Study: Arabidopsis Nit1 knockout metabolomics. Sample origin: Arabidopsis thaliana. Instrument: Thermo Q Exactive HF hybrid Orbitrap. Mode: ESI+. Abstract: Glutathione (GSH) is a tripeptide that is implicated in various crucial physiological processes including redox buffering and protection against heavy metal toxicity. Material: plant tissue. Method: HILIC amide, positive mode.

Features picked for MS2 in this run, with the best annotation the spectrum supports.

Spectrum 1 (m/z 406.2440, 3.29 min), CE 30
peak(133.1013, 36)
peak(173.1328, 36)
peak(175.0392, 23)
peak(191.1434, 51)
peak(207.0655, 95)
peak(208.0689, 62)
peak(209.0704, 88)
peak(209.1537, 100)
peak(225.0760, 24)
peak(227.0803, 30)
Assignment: Ion C19H36NO8+, likely [M+NH4]+ of C19H32O8; structure open. Confidence 0.98.
Annotated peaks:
- 133.1013 C10H13+
- 173.1328 C13H17+
- 175.0392 C10H7O3+
- 191.1434 C13H19O+
- 207.0655 C11H11O4+
- 209.1537 C13H21O2+

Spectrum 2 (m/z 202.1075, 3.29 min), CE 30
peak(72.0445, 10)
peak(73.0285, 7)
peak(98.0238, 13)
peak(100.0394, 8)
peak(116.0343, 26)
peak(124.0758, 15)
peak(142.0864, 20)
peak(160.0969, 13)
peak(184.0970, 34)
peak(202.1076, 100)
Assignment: The ion is C9H16NO4+. Confidence 1.00.
Annotated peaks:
- 72.0445 C3H6NO+
- 73.0285 C3H5O2+
- 98.0238 C4H4NO2+
- 100.0394 C4H6NO2+
- 116.0343 C4H6NO3+ loss of C5H10O
- 124.0758 C7H10NO+ loss of C2H6O3
- 142.0864 C7H12NO2+ loss of C2H4O2
- 160.0969 C7H14NO3+ loss of C2H2O
- 184.0970 C9H14NO3+ loss of H2O
- 202.1076 C9H16NO4+ precursor

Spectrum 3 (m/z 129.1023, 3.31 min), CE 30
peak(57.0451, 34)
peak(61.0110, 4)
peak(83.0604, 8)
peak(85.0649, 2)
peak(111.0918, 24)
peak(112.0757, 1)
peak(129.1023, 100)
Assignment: The ion is C6H13N2O+. Confidence 0.99.
Annotated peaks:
- 57.0451 C2H5N2+ loss of C4H8O
- 83.0604 C4H7N2+ loss of C2H6O
- 111.0918 C6H11N2+ loss of H2O
- 129.1023 C6H13N2O+ precursor

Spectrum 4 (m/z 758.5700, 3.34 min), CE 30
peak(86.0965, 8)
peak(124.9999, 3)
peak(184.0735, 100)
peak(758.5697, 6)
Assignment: PC 34:2, C42H80NO8P, [M+H]+; phosphatidylcholine by its class-specific fragments.
Annotated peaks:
- 86.0965 C5H12N+
- 184.0735 C5H15NO4P+
- 758.5697 C42H81NO8P+ precursor

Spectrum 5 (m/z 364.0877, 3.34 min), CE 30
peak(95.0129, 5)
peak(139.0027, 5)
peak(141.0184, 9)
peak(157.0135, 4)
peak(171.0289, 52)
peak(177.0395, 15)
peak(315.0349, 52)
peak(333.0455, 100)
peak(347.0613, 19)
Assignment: Ion C13H18NO11+, likely [M+NH4]+ of C13H14O11; structure open. Confidence 0.99.
Annotated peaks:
- 95.0129 C5H3O2+
- 141.0184 C6H5O4+
- 171.0289 C7H7O5+
- 177.0395 C6H9O6+
- 315.0349 C12H11O10+ loss of CH7NO
- 333.0455 C12H13O11+ loss of CH5N
- 347.0613 C13H15O11+ loss of NH3

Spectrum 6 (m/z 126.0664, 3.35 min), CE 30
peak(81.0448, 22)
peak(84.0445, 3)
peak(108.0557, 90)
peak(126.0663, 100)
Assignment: Ion C5H8N3O+, likely [M+H]+ of C5H7N3O; structure open. Confidence 0.92.
Annotated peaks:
- 81.0448 C4H5N2+ loss of CH3NO
- 108.0557 C5H6N3+ loss of H2O
- 126.0663 C5H8N3O+ precursor

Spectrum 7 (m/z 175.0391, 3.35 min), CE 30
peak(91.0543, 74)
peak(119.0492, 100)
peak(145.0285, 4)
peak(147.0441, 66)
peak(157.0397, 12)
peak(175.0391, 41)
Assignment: The ion is C10H7O3+. May be an in-source fragment. Confidence 1.00.
Annotated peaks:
- 91.0543 C7H7+ loss of C3O3
- 119.0492 C8H7O+ loss of C2O2
- 145.0285 C9H5O2+ loss of CH2O
- 147.0441 C9H7O2+ loss of CO
- 175.0391 C10H7O3+ precursor

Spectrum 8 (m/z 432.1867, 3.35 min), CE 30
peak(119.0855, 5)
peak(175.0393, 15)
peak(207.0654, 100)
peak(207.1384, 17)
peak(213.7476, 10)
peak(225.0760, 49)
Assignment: Ion C19H30NO10+, likely [M+NH4]+ of C19H26O10; structure open. Confidence 0.96.
Chance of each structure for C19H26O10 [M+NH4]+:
- CCOC1OC(COC(=O)C=Cc2cc(OC)c(O)c(OC)c2)C(O)C(O)C1O (in silico) 0.13
- CCOC1OC(CO)C(O)C(O)C1OC(=O)C=Cc1cc(OC)c(O)c(OC)c1 0.05
- not listed 0.82
Annotated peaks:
- 119.0855 C9H11+
- 175.0393 C10H7O3+
- 207.0654 C11H11O4+
- 207.1384 C13H19O2+
- 225.0760 C11H13O5+

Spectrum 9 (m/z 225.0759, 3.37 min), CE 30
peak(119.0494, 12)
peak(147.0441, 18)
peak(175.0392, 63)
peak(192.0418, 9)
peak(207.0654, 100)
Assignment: C11H12O5, seen as [M+H]+. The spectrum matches Sinapic acid, COc1cc(C=CC(=O)O)cc(OC)c1O (MSI level 2). Compound class: Phenylpropanoids and polyketides > Cinnamic acids and derivatives. May be an in-source fragment of 8.
Annotated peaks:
- 119.0494 C8H7O+
- 147.0441 C9H7O2+ coumaroyl acylium
- 175.0392 C10H7O3+ loss of CH6O2
- 207.0654 C11H11O4+ loss of H2O

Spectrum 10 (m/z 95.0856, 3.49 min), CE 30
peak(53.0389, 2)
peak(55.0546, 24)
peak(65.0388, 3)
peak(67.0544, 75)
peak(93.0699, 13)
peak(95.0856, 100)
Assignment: The ion is C7H11+. Confidence 1.00.
Annotated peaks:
- 55.0546 C4H7+ loss of C3H4
- 67.0544 C5H7+ loss of C2H4
- 95.0856 C7H11+ precursor

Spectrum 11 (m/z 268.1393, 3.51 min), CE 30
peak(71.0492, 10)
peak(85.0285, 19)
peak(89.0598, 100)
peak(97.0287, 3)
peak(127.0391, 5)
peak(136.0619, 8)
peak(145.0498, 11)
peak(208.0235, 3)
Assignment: The ion is C10H22NO7+. Confidence 1.00.
Annotated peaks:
- 71.0492 C4H7O+
- 85.0285 C4H5O2+
- 89.0598 C4H9O2+
- 127.0391 C6H7O3+
- 145.0498 C6H9O4+

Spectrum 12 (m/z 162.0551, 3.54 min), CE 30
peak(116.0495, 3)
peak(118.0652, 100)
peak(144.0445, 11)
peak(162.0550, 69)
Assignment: [M+H]+ of Indole-3-carboxylic acid (C9H7NO2); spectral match. O=C(O)c1c[nH]c2ccccc12. (Indoles and derivatives).
Annotated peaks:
- 116.0495 C8H6N+ loss of CH2O2
- 118.0652 C8H8N+ loss of CO2
- 144.0445 C9H6NO+ loss of H2O
- 162.0550 C9H8NO2+ precursor

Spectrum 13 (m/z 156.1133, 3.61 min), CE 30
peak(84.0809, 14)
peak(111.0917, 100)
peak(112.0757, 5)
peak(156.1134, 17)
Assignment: Ion C7H14N3O+, likely [M+H]+ of C7H13N3O; structure open. Class: Carboxylic acids and derivatives. Confidence 0.71.
Annotated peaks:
- 84.0809 C5H10N+ loss of C2H4N2O
- 111.0917 C6H11N2+ loss of CH3NO
- 112.0757 C6H10NO+ loss of CH4N2
- 156.1134 C7H14N3O+ precursor

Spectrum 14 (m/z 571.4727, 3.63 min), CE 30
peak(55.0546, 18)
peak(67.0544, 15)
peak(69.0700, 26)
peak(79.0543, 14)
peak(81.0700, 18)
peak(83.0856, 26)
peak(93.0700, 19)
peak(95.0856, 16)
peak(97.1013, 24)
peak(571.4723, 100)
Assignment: The ion is C37H63O4+. Class: Glycerolipids. Confidence 0.99.
Annotated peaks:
- 55.0546 C4H7+
- 67.0544 C5H7+
- 69.0700 C5H9+
- 79.0543 C6H7+
- 81.0700 C6H9+
- 83.0856 C6H11+
- 93.0700 C7H9+
- 95.0856 C7H11+
- 97.1013 C7H13+
- 571.4723 C37H63O4+ precursor

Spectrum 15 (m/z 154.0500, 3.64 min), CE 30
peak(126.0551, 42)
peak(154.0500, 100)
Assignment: The ion is C7H8NO3+. Confidence 1.00.
Annotated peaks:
- 126.0551 C6H8NO2+ loss of CO
- 154.0500 C7H8NO3+ precursor

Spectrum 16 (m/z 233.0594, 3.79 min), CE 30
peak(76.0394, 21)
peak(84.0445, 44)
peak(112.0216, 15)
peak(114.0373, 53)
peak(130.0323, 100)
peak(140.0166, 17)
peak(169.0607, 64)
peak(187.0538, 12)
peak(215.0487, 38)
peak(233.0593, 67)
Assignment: The ion is C8H13N2O4S+. Class: Carboxylic acids and derivatives. Confidence 0.99.
Annotated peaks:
- 76.0394 C2H6NO2+
- 84.0445 C4H6NO+
- 112.0216 C5H6NS+
- 114.0373 C5H8NS+
- 130.0323 C5H8NOS+
- 140.0166 C6H6NOS+ loss of C2H7NO3
- 169.0607 C7H9N2O3+ loss of CH4OS
- 187.0538 C7H11N2O2S+ loss of CH2O2
- 215.0487 C8H11N2O3S+ loss of H2O
- 233.0593 C8H13N2O4S+ precursor

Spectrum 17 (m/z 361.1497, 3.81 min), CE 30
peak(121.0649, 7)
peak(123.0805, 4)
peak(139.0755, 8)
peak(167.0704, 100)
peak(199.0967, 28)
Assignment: Ion C16H25O9+, likely [M+H]+ of C16H24O9; structure open. Confidence 0.97.
Chance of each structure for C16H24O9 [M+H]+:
- COC(=O)C1=COC(OC2OC(CO)C(O)C(O)C2O)C2CCCC12 (in silico) 0.13
- not listed 0.87
Annotated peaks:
- 121.0649 C8H9O+
- 123.0805 C8H11O+
- 139.0755 C8H11O2+
- 167.0704 C9H11O3+
- 199.0967 C10H15O4+

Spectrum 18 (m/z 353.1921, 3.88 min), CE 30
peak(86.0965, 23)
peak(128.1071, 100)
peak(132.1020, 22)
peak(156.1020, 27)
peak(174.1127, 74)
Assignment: The ion is C14H29N2O8+. Class: Carboxylic acids and derivatives. Confidence 1.00.
Annotated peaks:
- 86.0965 C5H12N+
- 128.1071 C7H14NO+
- 132.1020 C6H14NO2+
- 156.1020 C8H14NO2+
- 174.1127 C8H16NO3+

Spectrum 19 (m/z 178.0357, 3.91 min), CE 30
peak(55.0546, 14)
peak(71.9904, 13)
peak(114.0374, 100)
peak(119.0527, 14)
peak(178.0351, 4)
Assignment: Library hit: sulforaphane; C6H11NOS2; [M+H]+; CS(=O)CCCCN=C=S. Compound class: Sulfoxides.
Annotated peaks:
- 55.0546 C4H7+
- 71.9904 C2H2NS+
- 114.0374 C5H8NS+ (*CCCCN=C=S)
- 119.0527 C5H11OS+ (*CCCCS(C)=O)
- 178.0351 C6H12NOS2+ precursor

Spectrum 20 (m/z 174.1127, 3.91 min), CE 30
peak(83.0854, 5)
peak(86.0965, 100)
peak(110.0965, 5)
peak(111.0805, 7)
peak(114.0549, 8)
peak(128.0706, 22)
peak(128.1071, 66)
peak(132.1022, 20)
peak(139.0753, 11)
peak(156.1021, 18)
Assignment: The ion is C8H16NO3+. Class: Carboxylic acids and derivatives. Confidence 1.00.
Annotated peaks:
- 83.0854 C6H11+ loss of C2H5NO3
- 86.0965 C5H12N+ loss of C3H4O3
- 110.0965 C7H12N+ loss of CH2O2 + H2O
- 111.0805 C7H11O+ loss of CH5NO2
- 114.0549 C5H8NO2+ loss of C3H8O
- 128.0706 C6H10NO2+ loss of C2H6O
- 128.1071 C7H14NO+ loss of CH2O2
- 132.1022 C6H14NO2+ loss of C2H2O
- 139.0753 C8H11O2+ loss of H2O + NH3
- 156.1021 C8H14NO2+ loss of H2O
